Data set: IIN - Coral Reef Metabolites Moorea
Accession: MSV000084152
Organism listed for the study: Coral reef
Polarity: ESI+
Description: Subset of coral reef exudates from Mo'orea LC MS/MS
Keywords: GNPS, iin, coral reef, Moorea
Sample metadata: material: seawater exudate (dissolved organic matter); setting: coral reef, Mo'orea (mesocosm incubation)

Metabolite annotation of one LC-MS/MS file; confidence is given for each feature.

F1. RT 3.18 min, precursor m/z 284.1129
# major (50-100%)
266.102 [C13H16NO5+ (H2O lost)] 284.113 [precursor]
# moderate (15-50%)
107.086 [C8H11+] 192.102 [C11H14NO2+ (C2H4O4 lost)] 220.097 [C12H14NO3+ (CH2O2 + H2O lost)] 238.107 [C12H16NO4+ (CH2O2 lost)]
# minor (0-15%)
151.076 [C9H11O2+] 248.091 [C13H14NO4+ (2 H2O lost)] 266.146 267.137
Assignment: Ion C13H18NO6+, likely [M+H]+ of C13H17NO6; structure open. Confidence 0.91.

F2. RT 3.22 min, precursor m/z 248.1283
# major (50-100%)
248.129 [precursor]
# moderate (15-50%)
230.118 [C14H16NO2+ (H2O lost)]
# minor (0-15%)
167.071 [C9H11O3+ (C5H7N lost)] 185.081 188.107 [C12H14NO+ (C2H4O2 lost)] 202.123 [C13H16NO+ (CH2O2 lost)] 213.076 213.113 230.151 246.113
Assignment: Composition C14H18NO3+; not identified further. Confidence 1.00.

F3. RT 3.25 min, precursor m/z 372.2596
# major (50-100%)
89.060 [C4H9O2+] 133.086 [C6H13O3+] 327.201 [C14H31O8+ (C2H7N lost)]
# moderate (15-50%)
177.112 [C8H17O4+] 319.118 337.092 337.129
# minor (0-15%)
273.113 291.123 355.140
Assignment: Ion C16H38NO8+, likely [M+NH4]+ of C16H34O8; structure open. Class: Organooxygen compounds. Confidence 0.94.
Candidates for C16H34O8 [M+NH4]+, with the chance of each: CCOCCOCCOCCOCCOCCOCCOCCO: 20% | other: 80%

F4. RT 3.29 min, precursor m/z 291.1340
# major (50-100%)
291.134 [precursor]
# minor (0-15%)
121.065 [C8H9O+] 135.080 [C9H11O+] 162.092 [C10H12NO+] 230.117 [C14H16NO2+ (CH3NO2 lost)] 245.128 246.112 [C14H16NO3+ (CH3NO lost)] 273.123 [C15H17N2O3+ (H2O lost)] 273.160 274.108 [C15H16NO4+ (NH3 lost)]
Assignment: Composition C15H19N2O4+; not identified further. Confidence 0.98.

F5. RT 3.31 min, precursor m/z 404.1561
# major (50-100%)
87.044 [C4H7O2+]
# moderate (15-50%)
89.060 [C4H9O2+] 369.119 [C17H21O9+ (H2O + NH3 lost)]
# minor (0-15%)
113.060 [C6H9O2+] 131.070 [C6H11O3+] 133.086 [C6H13O3+] 175.097 [C8H15O4+] 305.102 [C16H17O6+ (CH9NO4 lost)] 323.113 [C16H19O7+ (CH7NO3 lost)] 351.108 [C17H19O8+ (2 H2O + NH3 lost)]
Assignment: Ion C17H26NO10+, likely [M+NH4]+ of C17H22O10; structure open. Confidence 0.98.

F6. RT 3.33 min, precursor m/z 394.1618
# major (50-100%)
96.044 [C5H6NO+] 137.071 [C7H9N2O+] 155.082 [C7H11N2O2+] 167.082 [C8H11N2O2+] 197.092 [C9H13N2O3+]
# moderate (15-50%)
113.071 [C5H9N2O+] 125.071 [C6H9N2O+] 138.055 [C7H8NO2+] 196.108 [C9H14N3O2+] 256.129 [C11H18N3O4+]
Assignment: Tentative composition C18H24N3O7+. Confidence 0.60.

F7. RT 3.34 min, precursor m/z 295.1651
# major (50-100%)
295.166 [precursor]
# moderate (15-50%)
277.155 [C15H21N2O3+ (H2O lost)]
# minor (0-15%)
189.091 [C12H13O2+] 200.107 [C13H14NO+ (C2H9NO3 lost)] 217.135 245.129 [C14H17N2O2+ (CH6O2 lost)] 249.161 [C14H21N2O2+ (CH2O2 lost)] 259.115 263.140 [C14H19N2O3+ (CH4O lost)] 277.122
Assignment: Tentative composition C15H23N2O4+. Confidence 0.67.

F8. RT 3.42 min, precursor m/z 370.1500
# major (50-100%)
289.107 [C16H17O5+ (CH7NO3 lost)] 317.103 [C17H17O6+ (2 H2O + NH3 lost)] 335.113 [C17H19O7+ (H2O + NH3 lost)] 352.140 [C17H22NO7+ (H2O lost)] 353.123 [C17H21O8+ (NH3 lost)]
# moderate (15-50%)
282.170 [C15H24NO4+ (C2O4 lost)] 307.117 [C16H19O6+ (CH5NO2 lost)] 317.139 335.150 370.152 [precursor]
Assignment: Composition C17H24NO8+; not identified further. Confidence 0.99.

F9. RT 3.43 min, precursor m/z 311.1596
# major (50-100%)
154.050 [C7H8NO3+] 311.160 [precursor]
# moderate (15-50%)
126.055 [C6H8NO2+] 138.091 [C8H12NO+] 238.107 [C12H16NO4+ (C3H7NO lost)] 248.128 [C14H18NO3+ (CH5NO2 lost)] 265.155 [C14H21N2O3+ (CH2O2 lost)] 293.111 293.148 294.133 [C15H20NO5+ (NH3 lost)]
Assignment: Composition C15H23N2O5+; not identified further. Confidence 0.97.

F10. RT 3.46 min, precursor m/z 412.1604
# major (50-100%)
359.113 [C19H19O7+ (2 H2O + NH3 lost)] 377.123 [C19H21O8+ (H2O + NH3 lost)] 395.134 [C19H23O9+ (NH3 lost)]
# moderate (15-50%)
285.111 [C17H17O4+] 313.106 [C18H17O5+ (CH9NO4 lost)] 331.118 [C18H19O6+ (CH7NO3 lost)] 349.130 [C18H21O7+ (CH5NO2 lost)] 359.150 394.114 394.156
Assignment: Ion C19H26NO9+, likely [M+NH4]+ of C19H22O9; structure open. Confidence 0.92.

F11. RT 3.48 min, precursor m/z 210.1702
# major (50-100%)
117.091 [C6H13O2+ (C3H11NO2 lost)]
# moderate (15-50%)
142.086 192.138 193.144 [C9H21O4+ (NH3 lost)]
# minor (0-15%)
98.060 137.084 150.091 164.106 178.086 192.102
Assignment: Ion C9H24NO4+, likely [M+NH4]+ of C9H20O4; structure open. Class: Organooxygen compounds. Confidence 0.92.

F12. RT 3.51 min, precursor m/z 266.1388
# major (50-100%)
248.128 [C14H18NO3+ (H2O lost)] 266.139 [precursor]
# moderate (15-50%)
230.118 [C14H16NO2+ (2 H2O lost)]
# minor (0-15%)
99.044 [C5H7O2+] 194.118 [C11H16NO2+ (C3H4O2 lost)] 202.123 [C13H16NO+ (CH2O2 + H2O lost)] 220.134 [C13H18NO2+ (CH2O2 lost)] 222.113 [C12H16NO3+ (C2H4O lost)] 234.112 [C13H16NO3+ (CH4O lost)] 248.092
Assignment: Composition C14H20NO4+; not identified further. Confidence 1.00.

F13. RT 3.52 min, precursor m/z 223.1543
# major (50-100%)
89.060 [C4H9O2+] 117.091 [C6H13O2+]
# moderate (15-50%)
133.086 [C6H13O3+ (C4H10O2 lost)]
# minor (0-15%)
223.152 [precursor]
Assignment: Composition C10H23O5+; not identified further. Class: Organooxygen compounds. Confidence 1.00.

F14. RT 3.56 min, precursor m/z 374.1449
# major (50-100%)
293.102 [C15H17O6+ (CH7NO3 lost)] 311.112 [C15H19O7+ (CH5NO2 lost)] 321.097 [C16H17O7+ (2 H2O + NH3 lost)] 321.133 339.108 [C16H19O8+ (H2O + NH3 lost)] 339.145
# moderate (15-50%)
247.096 [C14H15O4+] 275.092 [C15H15O5+ (CH9NO4 lost)] 303.122 357.115
Assignment: Ion C16H24NO9+, likely [M+NH4]+ of C16H20O9; structure open. Confidence 0.99.

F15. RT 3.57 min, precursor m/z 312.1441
# major (50-100%)
280.118 [C14H18NO5+ (CH4O lost)] 294.134 [C15H20NO5+ (H2O lost)] 312.146 [precursor]
# moderate (15-50%)
206.118 [C12H16NO2+] 234.112 [C13H16NO3+ (C2H6O3 lost)] 262.107 [C14H16NO4+ (CH6O2 lost)] 266.137 276.087 276.124 [C15H18NO4+ (2 H2O lost)] 294.098
Assignment: Ion C15H22NO6+, likely [M+H]+ of C15H21NO6; structure open. Confidence 0.79.

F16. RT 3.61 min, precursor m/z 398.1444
# major (50-100%)
299.128 317.102 [C17H17O6+ (CH7NO3 lost)] 317.139 345.134 363.108 [C18H19O8+ (H2O + NH3 lost)] 363.145 380.131 381.113 381.164
# moderate (15-50%)
335.112 [C17H19O7+ (CH5NO2 lost)]
Assignment: Composition C18H24NO9+; not identified further. Confidence 0.95.

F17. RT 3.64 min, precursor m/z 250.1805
# major (50-100%)
250.181 [precursor]
# moderate (15-50%)
91.054 [C7H7+] 158.118 [C8H16NO2+ (C7H8 lost)]
# minor (0-15%)
122.097 [C8H12N+] 204.102 204.139 [C13H18NO+ (C2H6O lost)] 215.093 232.060 232.097 232.133
Assignment: Composition C15H24NO2+; not identified further. Confidence 0.99.
Candidates for C15H23NO2 [M+H]+, with the chance of each: 8-(benzylamino)octanoic acid, O=C(O)CCCCCCCNCc1ccccc1: 27% | 6-(1-phenylpropan-2-ylamino)hexanoic acid, CC(Cc1ccccc1)NCCCCCC(=O)O: 10% | other: 63%

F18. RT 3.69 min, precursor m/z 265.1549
# major (50-100%)
265.155 [precursor]
# moderate (15-50%)
229.134 [C14H17N2O+ (2 H2O lost)] 247.144 [C14H19N2O2+ (H2O lost)]
# minor (0-15%)
159.081 [C11H11O+] 171.065 173.096 [C12H13O+ (C2H8N2O2 lost)] 176.107 [C11H14NO+ (C3H7NO2 lost)] 201.141 247.108 248.092
Assignment: Composition C14H21N2O3+; not identified further. Confidence 0.99.

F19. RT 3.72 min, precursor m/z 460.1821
# major (50-100%)
361.129 [C19H21O7+ (CH9NO4 lost)] 379.142 389.121 407.136 [C20H23O9+ (2 H2O + NH3 lost)] 425.151
# moderate (15-50%)
315.123 [C18H19O5+] 333.133 [C18H21O6+] 343.118 [C19H19O6+] 379.095 397.157
Assignment: Composition C20H30NO11+; not identified further. Confidence 0.99.

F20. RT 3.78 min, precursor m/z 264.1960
# major (50-100%)
264.196 [precursor]
# moderate (15-50%)
121.101 [C9H13+]
# minor (0-15%)
98.097 [C6H12N+] 107.086 [C8H11+] 123.117 [C9H15+] 124.112 [C8H14N+] 149.096 [C10H13O+] 167.107 [C10H15O2+ (C6H11N lost)] 220.206 [C15H26N+ (CO2 lost)] 246.112
Assignment: Composition C16H26NO2+; not identified further. Confidence 1.00.

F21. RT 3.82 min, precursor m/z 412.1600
# major (50-100%)
331.118 [C18H19O6+ (CH7NO3 lost)] 349.129 [C18H21O7+ (CH5NO2 lost)] 359.113 [C19H19O7+ (2 H2O + NH3 lost)] 377.124 [C19H21O8+ (H2O + NH3 lost)] 395.132
# moderate (15-50%)
285.112 [C17H17O4+] 313.107 [C18H17O5+ (CH9NO4 lost)] 331.155 377.162 394.150 [C19H24NO8+ (H2O lost)]
Assignment: Composition C19H26NO9+; not identified further. Confidence 0.99.

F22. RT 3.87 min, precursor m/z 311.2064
# major (50-100%)
89.060 [C4H9O2+]
# moderate (15-50%)
99.081 [C6H11O+] 133.086 [C6H13O3+] 177.113 [C8H17O4+] 195.123 [C8H19O5+] 311.205 [precursor]
# minor (0-15%)
81.070 [C6H9+] 87.044 [C4H7O2+] 293.148 294.133
Assignment: Ion C14H31O7+, likely [M+H]+ of C14H30O7; structure open. Confidence 0.96.
Candidates for C14H30O7 [M+H]+, with the chance of each: CCC(CO)(CO)COCCOCCOCCOCCO: 23% | other: 77%

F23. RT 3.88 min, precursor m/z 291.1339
# major (50-100%)
291.134 [precursor]
# moderate (15-50%)
124.076 [C7H10NO+] 133.101 [C10H13+] 245.130
# minor (0-15%)
122.060 [C7H8NO+] 152.071 [C8H10NO2+] 202.123 [C13H16NO+ (C2H3NO3 lost)] 246.113 [C14H16NO3+ (CH3NO lost)] 273.122 274.107 [C15H16NO4+ (NH3 lost)]
Assignment: Composition C15H19N2O4+; not identified further. Confidence 0.99.

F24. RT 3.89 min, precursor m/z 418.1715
# major (50-100%)
319.119 [C17H19O6+ (CH9NO4 lost)] 337.130 [C17H21O7+ (CH7NO3 lost)] 347.114 [C18H19O7+ (H9NO3 lost)] 365.125 [C18H21O8+ (2 H2O + NH3 lost)] 383.134 [C18H23O9+ (H2O + NH3 lost)]
# moderate (15-50%)
277.109 291.124 [C16H19O5+] 301.109 347.151 355.141 [C17H23O8+ (CH5NO2 lost)]
Assignment: Ion C18H28NO10+, likely [M+NH4]+ of C18H24O10; structure open. Confidence 0.92.

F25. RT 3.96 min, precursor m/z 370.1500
# major (50-100%)
289.107 [C16H17O5+ (CH7NO3 lost)] 317.139 335.113 [C17H19O7+ (H2O + NH3 lost)] 335.150 352.140 [C17H22NO7+ (H2O lost)] 353.124 [C17H21O8+ (NH3 lost)]
# moderate (15-50%)
289.143 307.118 [C16H19O6+ (CH5NO2 lost)] 317.102 [C17H17O6+ (2 H2O + NH3 lost)] 353.161
Assignment: Composition C17H24NO8+; not identified further. Confidence 0.99.

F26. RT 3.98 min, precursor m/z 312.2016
# major (50-100%)
87.044 [C4H7O2+]
# moderate (15-50%)
175.097
# minor (0-15%)
89.060 [C4H9O2+] 98.097 111.044 131.071 [C6H11O3+] 263.149 [C12H23O6+ (CH7NO lost)] 280.175 [C12H26NO6+ (CH4O lost)] 294.135 295.156
Assignment: Ion C13H30NO7+, likely [M+NH4]+ of C13H26O7; structure open. Confidence 0.91.

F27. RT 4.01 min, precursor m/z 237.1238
# major (50-100%)
237.124 [precursor]
# moderate (15-50%)
164.107 [C10H14NO+ (C2H3NO2 lost)] 192.102 [C11H14NO2+ (CH3NO lost)]
# minor (0-15%)
96.044 [C5H6NO+] 98.060 [C5H8NO+] 103.076 [C5H11O2+] 140.071 [C7H10NO2+ (C5H7NO lost)] 166.123 [C10H16NO+ (C2HNO2 lost)] 191.105 220.097 [C12H14NO3+ (NH3 lost)]
Assignment: Composition C12H17N2O3+; not identified further. Confidence 1.00.

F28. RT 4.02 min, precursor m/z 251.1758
# major (50-100%)
233.165 [C14H21N2O+ (H2O lost)] 251.176 [precursor]
# minor (0-15%)
117.055 127.076 163.123 164.131 205.170 [C13H21N2+ (CH2O2 lost)]
Assignment: Ion C14H23N2O2+, likely [M+H]+ of C14H22N2O2; structure open. Confidence 0.98.

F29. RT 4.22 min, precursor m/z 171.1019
# major (50-100%)
111.081 [C7H11O+ (C2H4O2 lost)] 125.096 [C8H13O+ (CH2O2 lost)]
# moderate (15-50%)
83.086 [C6H11+ (C3H4O3 lost)] 93.070 [C7H9+ (C2H6O3 lost)] 107.086 [C8H11+ (CH2O2 + H2O lost)] 153.091 [C9H13O2+ (H2O lost)]
# minor (0-15%)
89.071 111.044 [C6H7O2+ (C3H8O lost)] 135.081 171.101 [precursor]
Assignment: Ion C9H15O3+, likely [M+H]+ of C9H14O3; structure open. Confidence 0.86.

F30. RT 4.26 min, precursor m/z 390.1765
# major (50-100%)
277.107 [C15H17O5+] 291.123 [C16H19O5+ (CH9NO4 lost)] 309.133 [C16H21O6+ (CH7NO3 lost)] 319.118 [C17H19O6+ (H9NO3 lost)] 337.128 [C17H21O7+ (2 H2O + NH3 lost)] 355.102 355.139 [C17H23O8+ (H2O + NH3 lost)]
# moderate (15-50%)
263.128 [C15H19O4+] 295.118 [C15H19O6+ (C2H9NO3 lost)] 327.144 [C16H23O7+ (CH5NO2 lost)]
Assignment: Ion C17H28NO9+, likely [M+NH4]+ of C17H24O9; structure open. Confidence 0.97.
